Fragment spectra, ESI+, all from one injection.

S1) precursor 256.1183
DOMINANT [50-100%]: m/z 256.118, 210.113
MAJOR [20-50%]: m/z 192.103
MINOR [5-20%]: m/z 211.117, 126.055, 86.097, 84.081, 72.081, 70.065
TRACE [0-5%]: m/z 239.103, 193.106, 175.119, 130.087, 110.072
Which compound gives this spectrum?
C12H18NO5+; most likely C12H17NO5 as [M+H]+. No structure assigned. Class: Carboxylic acids and derivatives. Observed at 0.6 min.
Fragment ions: 70.065 C4H8N+ (C8H10O5 lost) | 72.081 C4H10N+ (C8H8O5 lost) | 84.081 C5H10N+ (C7H8O5 lost) | 86.097 C5H12N+ (C7H6O5 lost) | 126.055 C6H8NO2+ (C6H10O3 lost) | 130.087 C6H12NO2+ (C6H6O3 lost) | 192.103 C11H14NO2+ (CH2O2 + H2O lost) | 210.113 C11H16NO3+ (CH2O2 lost) | 256.118 precursor

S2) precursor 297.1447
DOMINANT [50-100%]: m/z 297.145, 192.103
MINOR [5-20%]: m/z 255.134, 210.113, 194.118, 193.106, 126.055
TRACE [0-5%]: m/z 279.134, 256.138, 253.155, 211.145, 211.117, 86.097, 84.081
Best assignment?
C14H21N2O5+; most likely C14H20N2O5 as [M+H]+. No structure assigned. Class: Carboxylic acids and derivatives. Observed at 0.6 min.
Fragment ions: 84.081 C5H10N+ | 86.097 C5H12N+ | 126.055 C6H8NO2+ (C8H13NO3 lost) | 192.103 C11H14NO2+ (C3H7NO3 lost) | 194.118 C11H16NO2+ (C3H5NO3 lost) | 210.113 C11H16NO3+ (C3H5NO2 lost) | 255.134 C12H19N2O4+ (C2H2O lost) | 279.134 C14H19N2O4+ (H2O lost) | 297.145 precursor
Ranked candidates for C14H20N2O5 [M+H]+: CC(=O)NC(CCCCn1cc(O)c(=O)cc1C)C(=O)O (in silico) (10%) | CC(=O)NC(CCCCn1ccc(=O)c(O)c1C)C(=O)O (in silico) (5%) | CC(=O)NC(CCCCNCC(=O)c1ccco1)C(=O)O (in silico) (3%) | other (82%)

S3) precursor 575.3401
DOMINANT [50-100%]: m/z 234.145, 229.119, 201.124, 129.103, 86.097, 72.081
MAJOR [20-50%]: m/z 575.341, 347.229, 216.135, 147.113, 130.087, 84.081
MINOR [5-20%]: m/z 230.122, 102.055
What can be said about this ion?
C25H47N6O9+; most likely C25H46N6O9 as [M+H]+. No structure assigned. Class: Carboxylic acids and derivatives. Observed at 0.6 min.
Fragment ions: 72.081 C4H10N+ | 84.081 C5H10N+ | 86.097 C5H12N+ | 102.055 C4H8NO2+ | 129.103 C6H13N2O+ | 130.087 C6H12NO2+ | 147.113 C6H15N2O2+ | 201.124 C9H17N2O3+ | 216.135 C9H18N3O3+ | 229.119 C10H17N2O4+ | 234.145 C9H20N3O4+ | 347.229 C15H31N4O5+ | 575.341 precursor
Ranked candidates for C25H46N6O9 [M+H]+: CCC(C)C(NC(=O)C(CCC(=O)O)NC(=O)C(N)C(C)C)C(=O)NC(CO)C(=O)NC(CCCCN)C(=O)O (in silico) (13%) | other (87%)

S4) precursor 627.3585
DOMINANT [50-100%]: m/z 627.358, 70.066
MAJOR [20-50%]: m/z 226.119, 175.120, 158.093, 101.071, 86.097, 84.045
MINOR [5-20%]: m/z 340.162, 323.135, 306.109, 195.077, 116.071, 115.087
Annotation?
C26H47N10O8+; most likely C26H46N10O8 as [M+H]+. No structure assigned. Class: Polypeptides. Observed at 0.6 min.
Fragment ions: 70.066 C4H8N+ | 84.045 C4H6NO+ | 86.097 C5H12N+ | 101.071 C4H9N2O+ | 115.087 C5H11N2O+ | 116.071 C5H10NO2+ | 158.093 C6H12N3O2+ | 175.120 C6H15N4O2+ | 195.077 C9H11N2O3+ | 226.119 C10H16N3O3+ | 306.109 C14H16N3O5+ | 323.135 C14H19N4O5+ | 340.162 C14H22N5O5+ | 627.358 precursor

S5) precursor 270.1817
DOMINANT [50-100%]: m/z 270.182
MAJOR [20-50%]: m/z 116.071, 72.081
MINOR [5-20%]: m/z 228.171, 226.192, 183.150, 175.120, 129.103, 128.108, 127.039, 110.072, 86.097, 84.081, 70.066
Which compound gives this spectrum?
The ion is C13H24N3O3+. This ion alone may not settle the call. Observed at 0.7 min.
Fragment ions: 70.066 C4H8N+ | 72.081 C4H10N+ (C9H14N2O3 lost) | 84.081 C5H10N+ (C8H14N2O3 lost) | 86.097 C5H12N+ (C8H12N2O3 lost) | 110.072 C5H8N3+ (C8H16O3 lost) | 116.071 C5H10NO2+ (C8H14N2O lost) | 127.039 C6H7O3+ (C7H17N3 lost) | 128.108 C7H14NO+ (C6H10N2O2 lost) | 129.103 C6H13N2O+ (C7H11NO2 lost) | 183.150 C10H19N2O+ (C3H5NO2 lost) | 226.192 C12H24N3O+ (CO2 lost) | 228.171 C11H22N3O2+ (C2H2O lost) | 270.182 precursor

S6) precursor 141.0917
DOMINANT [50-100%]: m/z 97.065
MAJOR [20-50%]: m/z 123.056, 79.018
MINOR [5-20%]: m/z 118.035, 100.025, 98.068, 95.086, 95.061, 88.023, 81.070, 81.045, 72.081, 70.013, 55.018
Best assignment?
C8H13O2+; most likely C8H12O2 as [M+H]+. No structure assigned. Observed at 0.7 min.
Fragment ions: 55.018 C3H3O+ (C5H10O lost) | 79.018 C5H3O+ (C3H10O lost) | 81.070 C6H9+ (C2H4O2 lost) | 95.086 C7H11+ (CH2O2 lost) | 97.065 C6H9O+ (C2H4O lost)

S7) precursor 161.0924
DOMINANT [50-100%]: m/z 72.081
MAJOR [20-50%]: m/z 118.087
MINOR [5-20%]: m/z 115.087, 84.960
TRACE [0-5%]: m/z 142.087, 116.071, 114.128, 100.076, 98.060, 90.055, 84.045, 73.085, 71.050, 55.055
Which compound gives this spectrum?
The ion is C6H13N2O3+. Observed at 0.7 min.
Fragment ions: 72.081 C4H10N+ (C2H3NO3 lost) | 90.055 C3H8NO2+ (C3H5NO lost) | 115.087 C5H11N2O+ (CH2O2 lost) | 118.087 C5H12NO2+ (HNCO lost)

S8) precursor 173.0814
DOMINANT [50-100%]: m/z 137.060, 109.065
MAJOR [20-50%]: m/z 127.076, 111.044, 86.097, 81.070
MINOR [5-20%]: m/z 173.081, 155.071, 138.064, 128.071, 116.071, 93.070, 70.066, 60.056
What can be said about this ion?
Formula only (level 4): C8H12O4, [M+H]+. Observed at 0.7 min.
Fragment ions: 81.070 C6H9+ (C2H4O4 lost) | 93.070 C7H9+ (CH4O4 lost) | 109.065 C7H9O+ (CH2O2 + H2O lost) | 111.044 C6H7O2+ (C2H6O2 lost) | 127.076 C7H11O2+ (CH2O2 lost) | 137.060 C8H9O2+ (2 H2O lost) | 155.071 C8H11O3+ (H2O lost) | 173.081 precursor

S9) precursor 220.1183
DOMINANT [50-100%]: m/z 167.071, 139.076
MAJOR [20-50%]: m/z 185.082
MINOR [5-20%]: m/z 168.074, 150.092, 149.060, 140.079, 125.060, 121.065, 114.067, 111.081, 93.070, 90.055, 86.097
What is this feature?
C9H18NO5+; most likely C9H14O5 as [M+NH4]+. No structure assigned. Observed at 0.8 min.
Fragment ions: 93.070 C7H9+ (C2H9NO5 lost) | 111.081 C7H11O+ (C2H7NO4 lost) | 121.065 C8H9O+ (CH9NO4 lost) | 125.060 C7H9O2+ (C2H9NO3 lost) | 139.076 C8H11O2+ (CH7NO3 lost) | 149.060 C9H9O2+ (H9NO3 lost) | 167.071 C9H11O3+ (2 H2O + NH3 lost) | 185.082 C9H13O4+ (H2O + NH3 lost)
Ranked candidates for C9H14O5 [M+NH4]+: 5-oxononanedioic acid, O=C(O)CCCC(=O)CCCC(=O)O (6%) | 4-oxononanedioic acid, O=C(O)CCCCC(=O)CCC(=O)O (5%) | other (89%)

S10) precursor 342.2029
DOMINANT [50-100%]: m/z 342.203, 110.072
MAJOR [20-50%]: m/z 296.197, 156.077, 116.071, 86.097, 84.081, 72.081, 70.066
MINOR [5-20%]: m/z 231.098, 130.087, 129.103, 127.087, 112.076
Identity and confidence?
Tentative composition C16H28N3O5+. This ion alone may not settle the call. Observed at 0.9 min.
Fragment ions: 70.066 C4H8N+ | 72.081 C4H10N+ | 84.081 C5H10N+ | 86.097 C5H12N+ | 110.072 C5H8N3+ | 116.071 C5H10NO2+ | 127.087 C6H11N2O+ | 129.103 C6H13N2O+ | 130.087 C6H12NO2+ | 156.077 C6H10N3O2+ (C10H18O3 lost) | 231.098 C9H15N2O5+ (C7H13N lost) | 296.197 C15H26N3O3+ (CH2O2 lost) | 342.203 precursor

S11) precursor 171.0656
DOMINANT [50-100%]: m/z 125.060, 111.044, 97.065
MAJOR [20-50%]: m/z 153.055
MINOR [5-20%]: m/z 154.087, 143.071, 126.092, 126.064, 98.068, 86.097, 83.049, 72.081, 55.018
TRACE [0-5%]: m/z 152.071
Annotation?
The ion is C8H11O4+. Observed at 0.9 min.
Fragment ions: 55.018 C3H3O+ (C5H8O3 lost) | 83.049 C5H7O+ (C3H4O3 lost) | 97.065 C6H9O+ (C2H2O3 lost) | 111.044 C6H7O2+ (C2H4O2 lost) | 125.060 C7H9O2+ (CH2O2 lost) | 143.071 C7H11O3+ (CO lost) | 153.055 C8H9O3+ (H2O lost)

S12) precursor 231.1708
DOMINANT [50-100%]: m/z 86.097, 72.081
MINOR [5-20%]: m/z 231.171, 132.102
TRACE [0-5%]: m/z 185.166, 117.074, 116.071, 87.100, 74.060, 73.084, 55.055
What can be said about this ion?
The ion is C11H23N2O3+. Class: Carboxylic acids and derivatives. Observed at 1.0 min.
Fragment ions: 55.055 C4H7+ (C7H16N2O3 lost) | 72.081 C4H10N+ (C7H13NO3 lost) | 86.097 C5H12N+ (C6H11NO3 lost) | 132.102 C6H14NO2+ (C5H9NO lost) | 231.171 precursor

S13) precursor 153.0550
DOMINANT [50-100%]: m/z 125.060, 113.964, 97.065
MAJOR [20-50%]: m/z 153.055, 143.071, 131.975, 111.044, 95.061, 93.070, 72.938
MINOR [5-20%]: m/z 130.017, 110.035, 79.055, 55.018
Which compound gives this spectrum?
The ion is C8H9O3+. Observed at 1.0 min.
Fragment ions: 55.018 C3H3O+ (C5H6O2 lost) | 79.055 C6H7+ (C2H2O3 lost) | 97.065 C6H9O+ (C2O2 lost) | 111.044 C6H7O2+ (C2H2O lost) | 125.060 C7H9O2+ (CO lost) | 153.055 precursor
Ranked candidates for C8H8O3 [M+H]+: Tetrahydrophthalic anhydride, O=C1OC(=O)C2CC=CCC12 (25%) | 3-methyl-4,5-dihydrofuro[2,3-c]pyran-2-one, CC1=C2CCOC=C2OC1=O (4%) | other (71%)

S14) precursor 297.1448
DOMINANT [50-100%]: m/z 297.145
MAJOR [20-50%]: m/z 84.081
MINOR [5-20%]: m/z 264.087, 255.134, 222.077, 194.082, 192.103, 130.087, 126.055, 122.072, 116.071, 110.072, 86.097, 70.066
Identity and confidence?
C14H21N2O5+; most likely C14H20N2O5 as [M+H]+. No structure assigned. Observed at 1.0 min.
Fragment ions: 70.066 C4H8N+ | 84.081 C5H10N+ | 86.097 C5H12N+ | 116.071 C5H10NO2+ (C9H11NO3 lost) | 126.055 C6H8NO2+ (C8H13NO3 lost) | 130.087 C6H12NO2+ (C8H9NO3 lost) | 192.103 C11H14NO2+ (C3H7NO3 lost) | 194.082 C10H12NO3+ (C4H9NO2 lost) | 222.077 C11H12NO4+ (C3H9NO lost) | 255.134 C12H19N2O4+ (C2H2O lost) | 297.145 precursor

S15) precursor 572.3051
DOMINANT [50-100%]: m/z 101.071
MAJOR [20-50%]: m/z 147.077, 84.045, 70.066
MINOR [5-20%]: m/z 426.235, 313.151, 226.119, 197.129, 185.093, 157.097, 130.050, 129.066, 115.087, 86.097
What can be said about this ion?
C24H42N7O9+; most likely C24H41N7O9 as [M+H]+. No structure assigned. Class: Polypeptides. Observed at 1.0 min.
Fragment ions: 70.066 C4H8N+ | 84.045 C4H6NO+ | 86.097 C5H12N+ | 101.071 C4H9N2O+ | 115.087 C5H11N2O+ | 129.066 C5H9N2O2+ | 130.050 C5H8NO3+ | 147.077 C5H11N2O3+ | 157.097 C7H13N2O2+ | 185.093 C8H13N2O3+ | 197.129 C10H17N2O2+ | 226.119 C10H16N3O3+ | 426.235 C19H32N5O6+ (C5H10N2O3 lost)

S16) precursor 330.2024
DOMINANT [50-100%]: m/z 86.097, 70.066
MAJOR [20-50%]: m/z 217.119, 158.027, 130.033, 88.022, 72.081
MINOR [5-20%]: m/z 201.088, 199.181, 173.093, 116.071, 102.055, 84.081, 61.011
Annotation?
C15H28N3O5+; most likely C15H27N3O5 as [M+H]+. No structure assigned. Observed at 1.1 min.
Fragment ions: 70.066 C4H8N+ | 72.081 C4H10N+ | 84.081 C5H10N+ | 86.097 C5H12N+ | 102.055 C4H8NO2+ | 116.071 C5H10NO2+ | 173.093 C7H13N2O3+ (C8H15NO2 lost) | 199.181 C11H23N2O+ (C4H5NO4 lost) | 201.088 C8H13N2O4+ (C7H15NO lost) | 217.119 C9H17N2O4+ (C6H11NO lost)
Ranked candidates for C15H27N3O5 [M+H]+: Ile-Pro-Thr, CCC(C)C(N)C(=O)N1CCCC1C(=O)NC(C(=O)O)C(C)O (9%) | Leu-Pro-Thr, CC(C)CC(N)C(=O)N1CCCC1C(=O)NC(C(=O)O)C(C)O (6%) | other (85%)

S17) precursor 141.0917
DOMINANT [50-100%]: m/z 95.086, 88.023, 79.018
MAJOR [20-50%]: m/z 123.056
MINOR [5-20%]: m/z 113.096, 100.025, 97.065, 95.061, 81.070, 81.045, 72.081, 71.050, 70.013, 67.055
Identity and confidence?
C8H13O2+; most likely C8H12O2 as [M+H]+. No structure assigned. Observed at 1.2 min.
Fragment ions: 67.055 C5H7+ (C3H6O2 lost) | 71.050 C4H7O+ (C4H6O lost) | 79.018 C5H3O+ (C3H10O lost) | 81.070 C6H9+ (C2H4O2 lost) | 95.086 C7H11+ (CH2O2 lost) | 97.065 C6H9O+ (C2H4O lost) | 113.096 C7H13O+ (CO lost)

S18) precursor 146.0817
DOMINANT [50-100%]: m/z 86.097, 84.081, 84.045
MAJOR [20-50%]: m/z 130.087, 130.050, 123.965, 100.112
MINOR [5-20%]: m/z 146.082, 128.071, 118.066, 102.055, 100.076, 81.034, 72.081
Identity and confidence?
C6H12NO3+; most likely C6H11NO3 as [M+H]+. No structure assigned. Observed at 1.2 min.
Fragment ions: 72.081 C4H10N+ (C2H2O3 lost) | 81.034 C5H5O+ (CH7NO2 lost) | 84.045 C4H6NO+ (C2H6O2 lost) | 84.081 C5H10N+ (CH2O3 lost) | 100.076 C5H10NO+ (CH2O2 lost) | 102.055 C4H8NO2+ (C2H4O lost) | 128.071 C6H10NO2+ (H2O lost) | 130.050 C5H8NO3+ (CH4 lost) | 146.082 precursor

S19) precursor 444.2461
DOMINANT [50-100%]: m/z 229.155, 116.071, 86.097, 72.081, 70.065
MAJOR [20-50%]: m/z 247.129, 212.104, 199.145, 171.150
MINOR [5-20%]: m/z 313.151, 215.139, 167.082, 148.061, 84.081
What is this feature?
C19H34N5O7+; most likely C19H33N5O7 as [M+H]+. No structure assigned. Observed at 1.3 min.
Fragment ions: 70.065 C4H8N+ | 72.081 C4H10N+ | 84.081 C5H10N+ | 86.097 C5H12N+ | 116.071 C5H10NO2+ | 148.061 C5H10NO4+ | 167.082 C8H11N2O2+ | 171.150 C9H19N2O+ | 199.145 C10H19N2O2+ | 212.104 C9H14N3O3+ | 215.139 C10H19N2O3+ | 229.155 C11H21N2O3+ | 247.129 C10H19N2O5+ (C9H15N3O2 lost) | 313.151 C13H21N4O5+ (C6H13NO2 lost)

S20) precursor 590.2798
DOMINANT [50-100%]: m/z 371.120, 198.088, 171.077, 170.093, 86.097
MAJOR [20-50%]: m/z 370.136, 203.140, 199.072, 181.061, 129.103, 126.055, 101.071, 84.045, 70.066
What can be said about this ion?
C23H40N7O11+; most likely C23H39N7O11 as [M+H]+. No structure assigned. Class: Carboxylic acids and derivatives. Observed at 1.3 min.
Fragment ions: 70.066 C4H8N+ | 84.045 C4H6NO+ | 86.097 C5H12N+ | 101.071 C4H9N2O+ | 126.055 C6H8NO2+ | 129.103 C6H13N2O+ | 170.093 C7H12N3O2+ | 171.077 C7H11N2O3+ | 181.061 C8H9N2O3+ | 198.088 C8H12N3O3+ | 199.072 C8H11N2O4+ | 203.140 C9H19N2O3+ | 371.120 C14H19N4O8+

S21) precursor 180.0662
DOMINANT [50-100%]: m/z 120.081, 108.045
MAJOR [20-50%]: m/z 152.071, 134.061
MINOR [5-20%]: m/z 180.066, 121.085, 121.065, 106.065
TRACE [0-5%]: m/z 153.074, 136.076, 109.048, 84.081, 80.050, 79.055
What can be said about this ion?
The ion is C9H10NO3+. Observed at 1.4 min.
Fragment ions: 106.065 C7H8N+ (C2H2O3 lost) | 108.045 C6H6NO+ (C3H4O2 lost) | 121.065 C8H9O+ (CHNO2 lost) | 134.061 C8H8NO+ (CH2O2 lost) | 152.071 C8H10NO2+ (CO lost) | 180.066 precursor
Ranked candidates: 2-[2-formyl-5-(hydroxymethyl)pyrrol-1-yl]propanoic acid, CC(C(=O)O)n1c(C=O)ccc1CO as [M+H-H2O]+ (in silico) (12%) | CC1C(=O)OCc2ccc(C=O)n21 as [M+H]+ (8%) | other (80%)

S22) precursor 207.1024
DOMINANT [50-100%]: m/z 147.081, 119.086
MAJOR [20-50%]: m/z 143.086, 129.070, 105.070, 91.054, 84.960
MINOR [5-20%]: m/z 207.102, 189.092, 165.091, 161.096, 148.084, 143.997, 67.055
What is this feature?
The ion is C12H15O3+. Observed at 1.4 min.
Fragment ions: 67.055 C5H7+ (C7H8O3 lost) | 91.054 C7H7+ (C5H8O3 lost) | 105.070 C8H9+ (C4H6O3 lost) | 119.086 C9H11+ (C3H4O3 lost) | 129.070 C10H9+ (C2H6O3 lost) | 143.086 C11H11+ (CH2O2 + H2O lost) | 147.081 C10H11O+ (C2H4O2 lost) | 161.096 C11H13O+ (CH2O2 lost) | 165.091 C10H13O2+ (C2H2O lost) | 189.092 C12H13O2+ (H2O lost) | 207.102 precursor
Ranked candidates for C12H14O3 [M+H]+: CC(=O)C=CC=CC=CC1CCC(=O)O1 (in silico) (6%) | 1,5,5a,6,7,8a,9,9a-octahydroazuleno[6,7-b]furan-2,8-dione, O=C1CC2CC3C(=O)CCC3CC=C2O1 (6%) | other (88%)

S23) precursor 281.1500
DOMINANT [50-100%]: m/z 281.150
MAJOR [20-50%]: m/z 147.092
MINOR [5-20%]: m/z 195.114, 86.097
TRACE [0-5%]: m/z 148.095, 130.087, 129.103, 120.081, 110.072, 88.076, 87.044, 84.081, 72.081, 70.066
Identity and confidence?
Tentative composition C14H21N2O4+. Observed at 1.4 min.
Fragment ions: 70.066 C4H8N+ | 72.081 C4H10N+ | 84.081 C5H10N+ (C9H11NO4 lost) | 86.097 C5H12N+ (C9H9NO4 lost) | 87.044 C4H7O2+ (C10H14N2O2 lost) | 88.076 C4H10NO+ (C10H11NO3 lost) | 120.081 C8H10N+ (C6H11NO4 lost) | 129.103 C6H13N2O+ (C8H8O3 lost) | 147.092 C9H11N2+ (C5H10O4 lost) | 195.114 C10H15N2O2+ (C4H6O2 lost) | 281.150 precursor

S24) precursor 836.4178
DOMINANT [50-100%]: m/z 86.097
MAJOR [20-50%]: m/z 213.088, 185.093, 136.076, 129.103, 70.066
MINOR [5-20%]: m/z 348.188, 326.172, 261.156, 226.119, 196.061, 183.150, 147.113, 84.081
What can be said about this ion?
C37H58N9O13+; most likely C37H57N9O13 as [M+H]+. No structure assigned. Class: Polypeptides. Observed at 1.5 min.
Fragment ions: 70.066 C4H8N+ | 84.081 C5H10N+ | 86.097 C5H12N+ | 129.103 C6H13N2O+ | 136.076 C8H10NO+ | 147.113 C6H15N2O2+ | 183.150 C10H19N2O+ | 185.093 C8H13N2O3+ | 213.088 C9H13N2O4+ | 226.119 C10H16N3O3+ | 261.156 C10H21N4O4+ | 326.172 C15H24N3O5+ | 348.188 C13H26N5O6+
Ranked candidates for C37H57N9O13 [M+H]+: CCC(C)C(NC(=O)C1CCCN1C(=O)C(N)CC(=O)O)C(=O)NC(Cc1ccc(O)cc1)C(=O)NC(CO)C(=O)NC(CC(N)=O)C(=O)NC(CCCCN)C(=O)O (in silico) (10%) | other (90%)

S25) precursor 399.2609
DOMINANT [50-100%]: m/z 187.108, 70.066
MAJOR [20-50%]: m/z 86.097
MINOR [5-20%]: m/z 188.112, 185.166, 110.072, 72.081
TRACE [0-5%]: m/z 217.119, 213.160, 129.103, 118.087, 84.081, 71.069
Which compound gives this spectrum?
C19H35N4O5+; most likely C19H34N4O5 as [M+H]+. No structure assigned. Class: Polypeptides. Observed at 1.5 min.
Fragment ions: 70.066 C4H8N+ | 72.081 C4H10N+ | 86.097 C5H12N+ | 110.072 C5H8N3+ | 185.166 C10H21N2O+ | 187.108 C8H15N2O3+
Ranked candidates for C19H34N4O5 [M+H]+: CC(C)CC(N)C(=O)NC(C(=O)N1CCCC1C(=O)NC(C)C(=O)O)C(C)C (in silico) (6%) | CCC(C)C(N)C(=O)NC(C(=O)N1CCCC1C(=O)NC(C)C(=O)O)C(C)C (in silico) (4%) | CCC(C)C(NC(=O)C(N)C(C)C)C(=O)N1CCCC1C(=O)NC(C)C(=O)O (in silico) (4%) | other (86%)

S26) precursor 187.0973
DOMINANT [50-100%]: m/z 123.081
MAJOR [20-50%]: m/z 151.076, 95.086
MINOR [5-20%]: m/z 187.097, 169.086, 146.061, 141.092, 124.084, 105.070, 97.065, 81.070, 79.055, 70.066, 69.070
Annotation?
The ion is C9H15O4+. Observed at 1.5 min.
Fragment ions: 69.070 C5H9+ (C4H6O4 lost) | 79.055 C6H7+ (C3H8O4 lost) | 81.070 C6H9+ (C3H6O4 lost) | 95.086 C7H11+ (C2H4O4 lost) | 97.065 C6H9O+ (C3H6O3 lost) | 105.070 C8H9+ (CH6O4 lost) | 123.081 C8H11O+ (CH2O2 + H2O lost) | 141.092 C8H13O2+ (CH2O2 lost) | 151.076 C9H11O2+ (2 H2O lost) | 169.086 C9H13O3+ (H2O lost) | 187.097 precursor

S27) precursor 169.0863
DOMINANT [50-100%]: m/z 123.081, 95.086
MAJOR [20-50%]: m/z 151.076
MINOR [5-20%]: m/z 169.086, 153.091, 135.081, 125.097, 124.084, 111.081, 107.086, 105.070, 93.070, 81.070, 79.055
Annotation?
The ion is C9H13O3+. May be an in-source fragment. Possibly an in-source product of S26. Observed at 1.6 min.
Fragment ions: 79.055 C6H7+ (C3H6O3 lost) | 81.070 C6H9+ (C3H4O3 lost) | 93.070 C7H9+ (C2H4O3 lost) | 95.086 C7H11+ (C2H2O3 lost) | 105.070 C8H9+ (CH2O2 + H2O lost) | 107.086 C8H11+ (CH2O3 lost) | 111.081 C7H11O+ (C2H2O2 lost) | 123.081 C8H11O+ (CH2O2 lost) | 125.097 C8H13O+ (CO2 lost) | 151.076 C9H11O2+ (H2O lost) | 169.086 precursor

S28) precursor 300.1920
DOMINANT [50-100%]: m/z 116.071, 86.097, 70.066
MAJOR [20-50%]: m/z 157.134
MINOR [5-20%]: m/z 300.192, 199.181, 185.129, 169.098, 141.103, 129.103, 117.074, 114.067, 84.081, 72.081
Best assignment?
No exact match. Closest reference: Leucylproline, CC(C)CC(N)C(=O)N1CCCC1C(=O)O ([M+H]+ 229.1547), shifted by +71.0371 (+C3H5NO). 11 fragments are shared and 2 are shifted. That gives C14H25N3O4 ([M+H]+). The formula is firmer than the structure. Observed at 1.6 min.
Fragment ions: 70.066 C4H8N+ | 72.081 C4H10N+ | 84.081 C5H10N+ | 86.097 C5H12N+ | 116.071 C5H10NO2+ (C9H16N2O2 lost) | 129.103 C6H13N2O+ (C8H13NO3 lost) | 141.103 C7H13N2O+ (C7H13NO3 lost) | 157.134 C8H17N2O+ (C6H9NO3 lost) | 300.192 precursor

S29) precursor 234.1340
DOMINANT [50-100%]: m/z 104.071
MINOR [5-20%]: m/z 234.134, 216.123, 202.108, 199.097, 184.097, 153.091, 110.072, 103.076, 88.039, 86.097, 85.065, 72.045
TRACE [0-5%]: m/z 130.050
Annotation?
C10H20NO5+; most likely C10H19NO5 as [M+H]+. No structure assigned. Class: Carboxylic acids and derivatives. Observed at 1.6 min.
Fragment ions: 72.045 C3H6NO+ (C7H14O4 lost) | 85.065 C5H9O+ (C5H11NO4 lost) | 86.097 C5H12N+ (C5H8O5 lost) | 88.039 C3H6NO2+ (C7H14O3 lost) | 103.076 C5H11O2+ (C5H9NO3 lost) | 104.071 C4H10NO2+ (C6H10O3 lost) | 130.050 C5H8NO3+ (C5H12O2 lost) | 153.091 C9H13O2+ (CH7NO3 lost) | 184.097 C9H14NO3+ (CH6O2 lost) | 199.097 C10H15O4+ (H2O + NH3 lost) | 202.108 C9H16NO4+ (CH4O lost) | 216.123 C10H18NO4+ (H2O lost) | 234.134 precursor
Ranked candidates for C10H19NO5 [M+H]+: Methyl pantothenate, COC(=O)CCNC(=O)C(O)C(C)(C)CO (49%) | 4-aminobutanoyl (2R)-2,4-dihydroxy-3,3-dimethylbutanoate, CC(C)(CO)C(O)C(=O)OC(=O)CCCN (6%) | other (45%)

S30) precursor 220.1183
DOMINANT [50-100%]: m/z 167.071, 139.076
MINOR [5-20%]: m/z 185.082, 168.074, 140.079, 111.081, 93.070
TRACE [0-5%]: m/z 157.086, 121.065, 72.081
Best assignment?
The ion is C9H18NO5+. Observed at 1.7 min.
Fragment ions: 93.070 C7H9+ (C2H9NO5 lost) | 111.081 C7H11O+ (C2H7NO4 lost) | 139.076 C8H11O2+ (CH7NO3 lost) | 167.071 C9H11O3+ (2 H2O + NH3 lost) | 185.082 C9H13O4+ (H2O + NH3 lost)

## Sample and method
Species: Mus musculus
Mass spectrometer: Q-Exactive
Sample metadata: material: feces
Dataset: assorted dataset
